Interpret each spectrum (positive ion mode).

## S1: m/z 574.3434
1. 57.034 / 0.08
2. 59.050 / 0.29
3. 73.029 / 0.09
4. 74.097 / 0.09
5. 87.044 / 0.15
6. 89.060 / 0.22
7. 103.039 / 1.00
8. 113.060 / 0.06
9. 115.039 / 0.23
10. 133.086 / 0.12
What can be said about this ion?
C25H52NO13+; most likely C25H48O13 as [M+NH4]+. No structure assigned. tR 378 s.
Peak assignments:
- m/z 57.034 C3H5O+
- m/z 59.050 C3H7O+
- m/z 73.029 C3H5O2+
- m/z 87.044 C4H7O2+
- m/z 89.060 C4H9O2+
- m/z 103.039 C4H7O3+
- m/z 113.060 C6H9O2+
- m/z 115.039 C5H7O3+
- m/z 133.086 C6H13O3+

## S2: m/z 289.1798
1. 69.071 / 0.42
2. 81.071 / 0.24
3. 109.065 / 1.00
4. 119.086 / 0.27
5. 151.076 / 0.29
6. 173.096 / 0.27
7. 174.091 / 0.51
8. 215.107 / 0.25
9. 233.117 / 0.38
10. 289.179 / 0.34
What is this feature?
Ion formula C18H25O3+; adduct and structure open. tR 365 s.
Peak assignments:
- m/z 69.071 C5H9+
- m/z 81.071 C6H9+
- m/z 109.065 C7H9O+ (C11H16O2 lost)
- m/z 119.086 C9H11+ (C9H14O3 lost)
- m/z 151.076 C9H11O2+ (C9H14O lost)
- m/z 173.096 C12H13O+ (C6H12O2 lost)
- m/z 215.107 C14H15O2+ (C4H10O lost)
- m/z 233.117 C14H17O3+ (C4H8 lost)
- m/z 289.179 precursor

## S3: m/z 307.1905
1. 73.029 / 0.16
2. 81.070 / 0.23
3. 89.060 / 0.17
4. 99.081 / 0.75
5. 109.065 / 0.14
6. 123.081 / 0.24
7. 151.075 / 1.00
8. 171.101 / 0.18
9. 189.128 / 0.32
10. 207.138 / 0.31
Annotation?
Ion formula C18H27O4+; adduct and structure open. tR 381 s.
Peak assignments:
- m/z 73.029 C3H5O2+
- m/z 81.070 C6H9+
- m/z 99.081 C6H11O+
- m/z 109.065 C7H9O+ (C11H18O3 lost)
- m/z 123.081 C8H11O+ (C10H16O3 lost)
- m/z 151.075 C9H11O2+ (C9H16O2 lost)
- m/z 171.101 C9H15O3+ (C9H12O lost)
- m/z 189.128 C13H17O+ (C5H10O3 lost)
- m/z 207.138 C13H19O2+ (C5H8O2 lost)

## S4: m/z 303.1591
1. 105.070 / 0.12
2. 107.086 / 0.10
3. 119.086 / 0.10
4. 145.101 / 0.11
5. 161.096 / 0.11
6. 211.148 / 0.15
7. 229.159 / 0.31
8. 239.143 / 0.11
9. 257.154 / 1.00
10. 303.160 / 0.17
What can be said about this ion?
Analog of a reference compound (CC1=CC(=O)CC2C1CCC(C)C21COC(c2ccoc2)C1=O); mass difference -12.0000, -C. Likely C18H22O4, observed as [M+H]+. The formula is firmer than the structure. tR 372 s.
Peak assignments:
- m/z 105.070 C8H9+ (C10H14O4 lost)
- m/z 107.086 C8H11+ (C10H12O4 lost)
- m/z 119.086 C9H11+ (C9H12O4 lost)
- m/z 145.101 C11H13+ (C7H10O4 lost)
- m/z 161.096 C11H13O+ (C7H10O3 lost)
- m/z 211.148 C16H19+ (C2H4O4 lost)
- m/z 229.159 C16H21O+ (C2H2O3 lost)
- m/z 239.143 C17H19O+ (CH2O2 + H2O lost)
- m/z 257.154 C17H21O2+ (CH2O2 lost)
- m/z 303.160 precursor

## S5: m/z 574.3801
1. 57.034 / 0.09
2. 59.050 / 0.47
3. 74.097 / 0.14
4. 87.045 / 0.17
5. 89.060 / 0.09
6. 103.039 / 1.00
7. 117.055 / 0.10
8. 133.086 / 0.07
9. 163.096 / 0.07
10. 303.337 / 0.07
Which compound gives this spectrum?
C26H56NO12+; most likely C26H52O12 as [M+NH4]+. No structure assigned. Likely class: Carboxylic acids and derivatives. tR 375 s.
Peak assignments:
- m/z 57.034 C3H5O+
- m/z 59.050 C3H7O+
- m/z 87.045 C4H7O2+
- m/z 89.060 C4H9O2+
- m/z 103.039 C4H7O3+
- m/z 117.055 C5H9O3+
- m/z 133.086 C6H13O3+

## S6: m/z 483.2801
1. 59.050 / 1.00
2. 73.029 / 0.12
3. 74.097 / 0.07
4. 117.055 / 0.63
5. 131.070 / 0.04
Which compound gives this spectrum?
Ion formula C22H43O11+; adduct and structure open. This ion alone may not settle the call. tR 380 s.
Peak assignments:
- m/z 59.050 C3H7O+
- m/z 73.029 C3H5O2+
- m/z 117.055 C5H9O3+
- m/z 131.070 C6H11O3+

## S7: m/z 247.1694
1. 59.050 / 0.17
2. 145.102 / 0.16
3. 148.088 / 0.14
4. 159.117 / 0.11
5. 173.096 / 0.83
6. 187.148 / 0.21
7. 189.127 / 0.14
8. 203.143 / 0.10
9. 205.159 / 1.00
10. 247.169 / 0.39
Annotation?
Ion formula C16H23O2+; adduct and structure open. tR 379 s.
Peak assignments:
- m/z 59.050 C3H7O+ (C13H16O lost)
- m/z 145.102 C11H13+ (C5H10O2 lost)
- m/z 148.088 C10H12O+•
- m/z 159.117 C12H15+ (C4H8O2 lost)
- m/z 173.096 C12H13O+ (C4H10O lost)
- m/z 187.148 C14H19+ (C2H4O2 lost)
- m/z 189.127 C13H17O+ (C3H6O lost)
- m/z 203.143 C14H19O+ (C2H4O lost)
- m/z 205.159 C14H21O+ (C2H2O lost)
- m/z 247.169 precursor

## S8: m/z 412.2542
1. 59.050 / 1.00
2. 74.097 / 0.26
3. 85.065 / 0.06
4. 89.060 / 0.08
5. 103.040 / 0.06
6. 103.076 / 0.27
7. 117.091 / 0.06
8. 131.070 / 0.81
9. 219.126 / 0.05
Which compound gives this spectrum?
Ion formula C18H38NO9+; adduct and structure open. tR 370 s.
Peak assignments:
- m/z 59.050 C3H7O+
- m/z 85.065 C5H9O+
- m/z 89.060 C4H9O2+
- m/z 103.040 C4H7O3+
- m/z 103.076 C5H11O2+
- m/z 117.091 C6H13O2+
- m/z 131.070 C6H11O3+

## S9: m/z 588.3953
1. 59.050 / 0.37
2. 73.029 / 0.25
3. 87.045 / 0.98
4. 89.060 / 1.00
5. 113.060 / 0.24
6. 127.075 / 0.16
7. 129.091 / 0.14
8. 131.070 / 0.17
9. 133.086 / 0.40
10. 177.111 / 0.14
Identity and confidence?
C27H58NO12+; most likely C27H54O12 as [M+NH4]+. No structure assigned. Likely class: Carboxylic acids and derivatives. tR 372 s.
Peak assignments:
- m/z 59.050 C3H7O+
- m/z 73.029 C3H5O2+
- m/z 87.045 C4H7O2+
- m/z 89.060 C4H9O2+
- m/z 113.060 C6H9O2+
- m/z 127.075 C7H11O2+
- m/z 129.091 C7H13O2+
- m/z 131.070 C6H11O3+
- m/z 133.086 C6H13O3+
- m/z 177.111 C8H17O4+

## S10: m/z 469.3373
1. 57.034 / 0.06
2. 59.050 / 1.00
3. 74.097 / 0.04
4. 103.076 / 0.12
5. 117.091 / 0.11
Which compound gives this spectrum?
Ion formula C23H49O9+; adduct and structure open. This ion alone may not settle the call. tR 380 s.
Peak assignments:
- m/z 57.034 C3H5O+
- m/z 59.050 C3H7O+
- m/z 103.076 C5H11O2+
- m/z 117.091 C6H13O2+

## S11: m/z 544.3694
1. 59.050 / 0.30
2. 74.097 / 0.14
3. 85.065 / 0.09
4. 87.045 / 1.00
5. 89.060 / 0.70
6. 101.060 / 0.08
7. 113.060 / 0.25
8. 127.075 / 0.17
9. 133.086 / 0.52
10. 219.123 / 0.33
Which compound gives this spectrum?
C25H54NO11+; most likely C25H50O11 as [M+NH4]+. No structure assigned. tR 368 s.
Peak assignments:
- m/z 59.050 C3H7O+
- m/z 85.065 C5H9O+
- m/z 87.045 C4H7O2+
- m/z 89.060 C4H9O2+
- m/z 101.060 C5H9O2+
- m/z 113.060 C6H9O2+
- m/z 127.075 C7H11O2+
- m/z 133.086 C6H13O3+
- m/z 219.123 C10H19O5+

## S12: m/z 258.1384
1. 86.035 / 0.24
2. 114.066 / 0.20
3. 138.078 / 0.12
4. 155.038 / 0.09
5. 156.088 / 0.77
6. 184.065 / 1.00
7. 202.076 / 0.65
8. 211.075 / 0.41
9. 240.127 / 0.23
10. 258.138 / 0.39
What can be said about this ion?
C10H19N5OS, seen as [M+H]+. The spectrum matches Terbutrynesulfoxide, C(C)(C)(C)Nc1nc(NCC)nc(S(C)=O)n1 (MSI level 2). tR 368 s.
Peak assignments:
- m/z 114.066 C4H8N3O+ (C6H12N2S lost)
- m/z 138.078 C5H8N5+ (C5H12OS lost)
- m/z 155.038 C5H7N4S+ (C5H13NO lost)
- m/z 156.088 C5H10N5O+ (C5H10S lost)
- m/z 184.065 C6H10N5S+ (C4H10O lost)
- m/z 202.076 C6H12N5OS+ (*Nc1nc(NCC)nc(S(C)=O)n1)
- m/z 240.127 C10H18N5S+ (H2O lost)
- m/z 258.138 precursor

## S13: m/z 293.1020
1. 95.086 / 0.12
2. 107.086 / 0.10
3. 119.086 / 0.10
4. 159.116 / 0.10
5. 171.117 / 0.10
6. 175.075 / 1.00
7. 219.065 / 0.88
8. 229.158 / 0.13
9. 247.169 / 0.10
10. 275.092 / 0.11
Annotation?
Ion formula C15H17O6+; adduct and structure open. tR 373 s.
Peak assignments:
- m/z 95.086 C7H11+ (C8H6O6 lost)
- m/z 107.086 C8H11+ (C7H6O6 lost)
- m/z 119.086 C9H11+ (C6H6O6 lost)
- m/z 159.116 C12H15+ (C3H2O6 lost)
- m/z 171.117 C13H15+ (C2H2O6 lost)
- m/z 175.075 C11H11O2+ (C4H6O4 lost)
- m/z 219.065 C12H11O4+ (C3H6O2 lost)
- m/z 275.092 C15H15O5+ (H2O lost)

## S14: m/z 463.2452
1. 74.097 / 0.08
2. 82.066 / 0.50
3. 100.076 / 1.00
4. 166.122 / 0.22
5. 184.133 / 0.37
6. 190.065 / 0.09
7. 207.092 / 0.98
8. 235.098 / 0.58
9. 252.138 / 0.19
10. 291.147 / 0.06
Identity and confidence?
C25H31N6O3+; most likely C25H30N6O3 as [M+H]+. No structure assigned. tR 375 s.
Peak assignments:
- m/z 74.097 C4H12N+
- m/z 82.066 C5H8N+
- m/z 100.076 C5H10NO+
- m/z 166.122 C10H16NO+
- m/z 184.133 C10H18NO2+
- m/z 190.065 C14H8N+
- m/z 207.092 C14H11N2+
- m/z 235.098 C14H11N4+
- m/z 252.138 C17H18NO+

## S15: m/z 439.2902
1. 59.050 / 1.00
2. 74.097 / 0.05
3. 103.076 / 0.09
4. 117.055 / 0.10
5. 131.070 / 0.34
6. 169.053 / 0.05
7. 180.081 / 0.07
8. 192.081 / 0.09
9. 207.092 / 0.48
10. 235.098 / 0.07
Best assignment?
Ion formula C21H43O9+; adduct and structure open. This ion alone may not settle the call. tR 381 s.
Peak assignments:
- m/z 59.050 C3H7O+
- m/z 103.076 C5H11O2+
- m/z 117.055 C5H9O3+
- m/z 131.070 C6H11O3+
- m/z 235.098 C13H15O4+

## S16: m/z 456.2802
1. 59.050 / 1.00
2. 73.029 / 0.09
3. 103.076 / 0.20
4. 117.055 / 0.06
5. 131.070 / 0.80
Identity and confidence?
C20H42NO10+; most likely C20H38O10 as [M+NH4]+. No structure assigned. tR 369 s.
Peak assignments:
- m/z 59.050 C3H7O+
- m/z 73.029 C3H5O2+
- m/z 103.076 C5H11O2+
- m/z 117.055 C5H9O3+
- m/z 131.070 C6H11O3+

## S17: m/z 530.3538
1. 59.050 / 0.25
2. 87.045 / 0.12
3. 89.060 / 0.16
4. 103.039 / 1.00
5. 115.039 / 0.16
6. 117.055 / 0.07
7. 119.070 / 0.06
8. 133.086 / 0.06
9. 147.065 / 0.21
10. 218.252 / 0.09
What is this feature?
C24H52NO11+; most likely C24H48O11 as [M+NH4]+. No structure assigned. Likely class: Carboxylic acids and derivatives. tR 371 s.
Peak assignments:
- m/z 59.050 C3H7O+
- m/z 87.045 C4H7O2+
- m/z 89.060 C4H9O2+
- m/z 103.039 C4H7O3+
- m/z 115.039 C5H7O3+
- m/z 117.055 C5H9O3+
- m/z 119.070 C5H11O3+
- m/z 133.086 C6H13O3+
- m/z 147.065 C6H11O4+
Structure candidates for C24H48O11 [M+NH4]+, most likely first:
- CCOCCOCCOCCOCCOCCOCCOCCOCCOCC(=O)OC(C)(C)C 18%
- COCCOCCOCCOCCOCCOCCOCCOCCOCCC(=O)OC(C)(C)C 3%
- other 79%

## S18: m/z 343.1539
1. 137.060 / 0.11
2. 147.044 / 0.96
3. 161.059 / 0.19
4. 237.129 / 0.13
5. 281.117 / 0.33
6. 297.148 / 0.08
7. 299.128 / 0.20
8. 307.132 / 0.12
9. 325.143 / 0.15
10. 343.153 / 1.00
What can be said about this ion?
Ion formula C20H23O5+; adduct and structure open. tR 369 s.
Peak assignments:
- m/z 137.060 C8H9O2+
- m/z 147.044 C9H7O2+ (C11H16O3 lost)
- m/z 161.059 C10H9O2+ (C10H14O3 lost)
- m/z 237.129 C17H17O+ (C3H6O4 lost)
- m/z 281.117 C18H17O3+ (C2H6O2 lost)
- m/z 297.148 C19H21O3+ (CH2O2 lost)
- m/z 299.128 C18H19O4+ (C2H4O lost)
- m/z 325.143 C20H21O4+ (H2O lost)
- m/z 343.153 precursor

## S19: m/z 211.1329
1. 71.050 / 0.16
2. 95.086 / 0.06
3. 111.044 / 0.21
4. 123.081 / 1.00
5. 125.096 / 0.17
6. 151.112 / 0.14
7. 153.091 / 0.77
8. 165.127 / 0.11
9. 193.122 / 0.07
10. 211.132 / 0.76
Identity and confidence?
Ion formula C12H19O3+; adduct and structure open. tR 362 s.
Peak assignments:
- m/z 71.050 C4H7O+ (C8H12O2 lost)
- m/z 95.086 C7H11+ (C5H8O3 lost)
- m/z 111.044 C6H7O2+ (C6H12O lost)
- m/z 123.081 C8H11O+ (C4H8O2 lost)
- m/z 125.096 C8H13O+ (C4H6O2 lost)
- m/z 151.112 C10H15O+ (C2H4O2 lost)
- m/z 153.091 C9H13O2+ (C3H6O lost)
- m/z 165.127 C11H17O+ (CH2O2 lost)
- m/z 193.122 C12H17O2+ (H2O lost)
- m/z 211.132 precursor

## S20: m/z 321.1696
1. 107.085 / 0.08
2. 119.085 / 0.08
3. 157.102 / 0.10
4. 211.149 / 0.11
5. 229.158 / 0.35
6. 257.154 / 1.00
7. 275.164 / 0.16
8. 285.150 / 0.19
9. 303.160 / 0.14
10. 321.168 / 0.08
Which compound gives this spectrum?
C18H25O5+; most likely C18H24O5 as [M+H]+. No structure assigned. tR 371 s.
Peak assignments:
- m/z 107.085 C8H11+
- m/z 119.085 C9H11+
- m/z 157.102 C12H13+ (C6H12O5 lost)
- m/z 211.149 C16H19+ (C2H6O5 lost)
- m/z 229.158 C16H21O+ (C2H4O4 lost)
- m/z 257.154 C17H21O2+ (CH2O2 + H2O lost)
- m/z 275.164 C17H23O3+ (CH2O2 lost)
- m/z 285.150 C18H21O3+ (2 H2O lost)
- m/z 303.160 C18H23O4+ (H2O lost)
- m/z 321.168 precursor

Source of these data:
Source given for the study: environmental samples
MS platform: Q Exactive HF
Preparation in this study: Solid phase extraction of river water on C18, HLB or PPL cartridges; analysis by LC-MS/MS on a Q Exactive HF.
Material: river water dissolved organic matter
Extract: PPL solid phase extraction
Study: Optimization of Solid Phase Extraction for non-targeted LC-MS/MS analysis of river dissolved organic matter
